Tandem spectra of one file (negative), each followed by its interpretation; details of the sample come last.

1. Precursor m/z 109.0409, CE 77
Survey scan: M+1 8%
67.030  999 "C3H3N2- (loss of C2H2O)"
109.041  841 "precursor"
41.998  364 "CNO- (loss of C4H5N)"
40.019  363 "C2H2N- (loss of C3H3NO)"
80.971  278
Annotation: Ion C5H5N2O-, likely [M-H]- of C5H6N2O; structure open. Elutes at 1106 s.
Structure candidates for C5H6N2O [M-H]-, most likely first: 0.36 1-Acetylimidazole, CC(=O)n1ccnc1; 0.03 4-amino-1H-pyridin-2-one, Nc1cc[nH]c(=O)c1; 0.61 not listed

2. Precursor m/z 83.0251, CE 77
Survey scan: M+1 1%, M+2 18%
83.025  999 "precursor"
41.015  397
41.999  114 "CNO- (loss of C2H3N)"
40.019  78 "C2H2N- (loss of HNCO)"
68.002  57 "C2N2O-•"
40.007  51
Annotation: Ion C3H3N2O-, likely [M-H]- of C3H4N2O; structure open. Elutes at 1099 s.
Structure candidates for C3H4N2O [M-H]-, most likely first: 0.31 N-cyanoacetamide, CC(=O)NC#N; 0.69 not listed

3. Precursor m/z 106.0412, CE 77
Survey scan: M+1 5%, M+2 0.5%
106.041  999 "precursor"
41.015  427
65.015  142 "C3HN2- (loss of C2H3N)"
64.019  83 "C4H2N- (loss of CH2N2)"
92.081  61
55.995  58
45.024  53
Annotation: Ion C5H4N3-, likely [M-H]- of C5H5N3; structure open. Elutes at 1098 s.
Structure candidates for C5H5N3 [M-H]-, most likely first: 0.10 5-ethynyl-1H-imidazol-2-amine, C#Cc1cnc(N)[nH]1; 0.04 CC(CC#N)=NC#N (in silico); 0.86 not listed

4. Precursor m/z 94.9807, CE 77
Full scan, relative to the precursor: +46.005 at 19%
76.970  999 "CHO2S- (loss of H2O)"
94.981  419 "precursor"
61.952  48
52.067  45
Annotation: Ion formula CH3O3S-; adduct and structure open. Elutes at 1103 s.
Structure candidates for CH4O3S [M-H]-, most likely first: 0.08 C=S(=O)(O)O; 0.06 Methanesulfonic acid, CS(=O)(=O)O; 0.03 hydroxymethanesulfinic acid, O=S(O)CO; 0.83 not listed

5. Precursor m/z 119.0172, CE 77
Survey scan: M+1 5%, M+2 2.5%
119.017  999 "precursor"
76.970  589 "CHO2S- (loss of C3H6)"
60.975  95 "CHOS- (loss of C3H6O)"
59.967  65
101.006  60 "C4H5OS- (loss of H2O)"
94.981  34
98.877  34
51.008  32
45.955  30
40.974  26
Annotation: Best ion formula, uncertain: C4H7O2S-. Elutes at 1106 s.

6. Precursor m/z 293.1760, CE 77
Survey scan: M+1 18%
221.155  999 "C14H21O2- (loss of C3H4O2)"
236.105  612 "C13H16O4-•"
220.147  563 "C14H20O2-•"
274.882  166
193.160  80 "C13H21O-"
251.976  77
71.014  74 "C3H3O2-"
96.960  64
Annotation: The ion is best explained as C17H25O4-. Elutes at 1097 s.

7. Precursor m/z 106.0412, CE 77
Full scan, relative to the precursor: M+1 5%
106.041  999 "precursor"
41.015  215
65.015  50 "C3HN2- (loss of C2H3N)"
64.019  37 "C4H2N- (loss of CH2N2)"
Annotation: Ion C5H4N3-, likely [M-H]- of C5H5N3; structure open. Elutes at 1109 s.
Structure candidates for C5H5N3 [M-H]-, most likely first: 0.10 5-ethynyl-1H-imidazol-2-amine, C#Cc1cnc(N)[nH]1; 0.04 CC(CC#N)=NC#N (in silico); 0.86 not listed

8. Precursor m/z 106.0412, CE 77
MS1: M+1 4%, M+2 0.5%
106.041  999 "precursor"
41.015  923
65.015  230 "C3HN2- (loss of C2H3N)"
64.019  153 "C4H2N- (loss of CH2N2)"
50.945  77
53.905  60
Annotation: Ion formula C5H4N3-; adduct and structure open. Elutes at 1102 s.

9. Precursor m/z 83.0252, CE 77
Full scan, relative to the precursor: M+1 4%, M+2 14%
83.025  999 "precursor"
41.015  488
41.999  162 "CNO- (loss of C2H3N)"
68.002  97 "C2N2O-•"
Annotation: Ion C3H3N2O-, likely [M-H]- of C3H4N2O; structure open. Elutes at 1106 s.
Structure candidates for C3H4N2O [M-H]-, most likely first: 0.37 N-cyanoacetamide, CC(=O)NC#N; 0.63 not listed

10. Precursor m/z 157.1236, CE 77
59.014  999 "C2H3O2- (loss of C7H14)"
157.124  591 "precursor"
59.017  183
Annotation: Ion C9H17O2-, likely [M-H]- of C9H18O2; structure open. Elutes at 1106 s.

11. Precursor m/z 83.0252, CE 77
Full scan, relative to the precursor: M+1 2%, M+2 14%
83.025  999 "precursor"
41.015  398
40.007  120
41.999  113 "CNO- (loss of C2H3N)"
Annotation: Ion C3H3N2O-, likely [M-H]- of C3H4N2O; structure open. Elutes at 1109 s.
Structure candidates for C3H4N2O [M-H]-, most likely first: 0.31 N-cyanoacetamide, CC(=O)NC#N; 0.69 not listed

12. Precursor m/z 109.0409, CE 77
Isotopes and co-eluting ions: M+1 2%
67.030  999 "C3H3N2- (loss of C2H2O)"
109.041  825 "precursor"
82.030  465 "C4H4NO- (loss of HCN)"
58.030  328
50.004  307 "C3N- (loss of C2H5NO)"
40.019  207 "C2H2N- (loss of C3H3NO)"
56.070  202
Annotation: Ion C5H5N2O-, likely [M-H]- of C5H6N2O; structure open. Elutes at 1102 s.
Structure candidates for C5H6N2O [M-H]-, most likely first: 0.31 N-[(Z)-2-cyanoethenyl]acetamide, CC(=O)NC=CC#N; 0.12 N-(1-cyanoethenyl)acetamide, C=C(C#N)NC(C)=O; 0.04 1-Acetylimidazole, CC(=O)n1ccnc1; 0.53 not listed

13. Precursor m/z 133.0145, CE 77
115.004  999 "C4H3O4- (loss of H2O)"
71.014  633 "C3H3O2- (loss of CH2O3)"
106.041  424
65.015  332
133.016  202 "precursor"
Annotation: Ion formula C4H5O5-; adduct and structure open. Elutes at 1104 s.

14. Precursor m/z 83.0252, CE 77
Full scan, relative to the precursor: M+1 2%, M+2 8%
83.025  999 "precursor"
41.015  413
41.999  94 "CNO- (loss of C2H3N)"
40.019  83 "C2H2N- (loss of HNCO)"
Annotation: Ion C3H3N2O-, likely [M-H]- of C3H4N2O; structure open. Elutes at 1102 s.
Structure candidates for C3H4N2O [M-H]-, most likely first: 0.31 N-cyanoacetamide, CC(=O)NC#N; 0.69 not listed

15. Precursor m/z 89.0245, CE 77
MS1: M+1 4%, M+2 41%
89.025  999 "precursor"
43.019  589 "C2H3O- (loss of CH2O2)"
69.090  169
83.965  164
75.904  156
Annotation: Ion formula C3H5O3-; adduct and structure open. Elutes at 1100 s.

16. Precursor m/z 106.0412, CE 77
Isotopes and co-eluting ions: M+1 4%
106.041  999 "precursor"
41.015  661
65.015  177 "C3HN2- (loss of C2H3N)"
64.019  99 "C4H2N- (loss of CH2N2)"
Annotation: Ion C5H4N3-, likely [M-H]- of C5H5N3; structure open. Elutes at 1105 s.
Structure candidates for C5H5N3 [M-H]-, most likely first: 0.10 5-ethynyl-1H-imidazol-2-amine, C#Cc1cnc(N)[nH]1; 0.04 CC(CC#N)=NC#N (in silico); 0.86 not listed

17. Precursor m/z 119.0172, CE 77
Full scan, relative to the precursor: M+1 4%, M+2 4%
119.017  999 "precursor"
76.970  595 "CHO2S- (loss of C3H6)"
60.975  145 "CHOS- (loss of C3H6O)"
59.968  92
101.007  51 "C4H5OS- (loss of H2O)"
59.918  45
114.064  38
42.061  38
Annotation: Best ion formula, uncertain: C4H7O2S-. Class: Sulfonyls. Elutes at 1095 s.

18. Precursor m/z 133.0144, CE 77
115.004  999 "C4H3O4- (loss of H2O)"
71.014  540 "C3H3O2- (loss of CH2O3)"
72.993  345 "C2HO3- (loss of C2H4O2)"
133.015  336 "precursor"
65.014  208
73.073  195
115.921  187
Annotation: Ion formula C4H5O5-; adduct and structure open. Elutes at 1097 s.

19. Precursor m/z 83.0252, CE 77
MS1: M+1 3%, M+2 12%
83.025  999 "precursor"
41.015  410
41.999  85 "CNO- (loss of C2H3N)"
40.007  80
Annotation: Ion C3H3N2O-, likely [M-H]- of C3H4N2O; structure open. Elutes at 1096 s.
Structure candidates for C3H4N2O [M-H]-, most likely first: 0.31 N-cyanoacetamide, CC(=O)NC#N; 0.69 not listed

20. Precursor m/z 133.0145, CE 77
115.004  999 "C4H3O4- (loss of H2O)"
71.014  950 "C3H3O2- (loss of CH2O3)"
133.015  396 "precursor"
65.015  328
43.019  270 "C2H3O- (loss of C2H2O4)"
Annotation: Ion formula C4H5O5-; adduct and structure open. Elutes at 1100 s.

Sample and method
Species: Escherichia coli
Mass spectrometer: Thermo Orbitrap Exploris 240
Treatment: untreated growth control
Strain: clinical isolate
Material: bacterial cell pellet
Time: 2 h
Project: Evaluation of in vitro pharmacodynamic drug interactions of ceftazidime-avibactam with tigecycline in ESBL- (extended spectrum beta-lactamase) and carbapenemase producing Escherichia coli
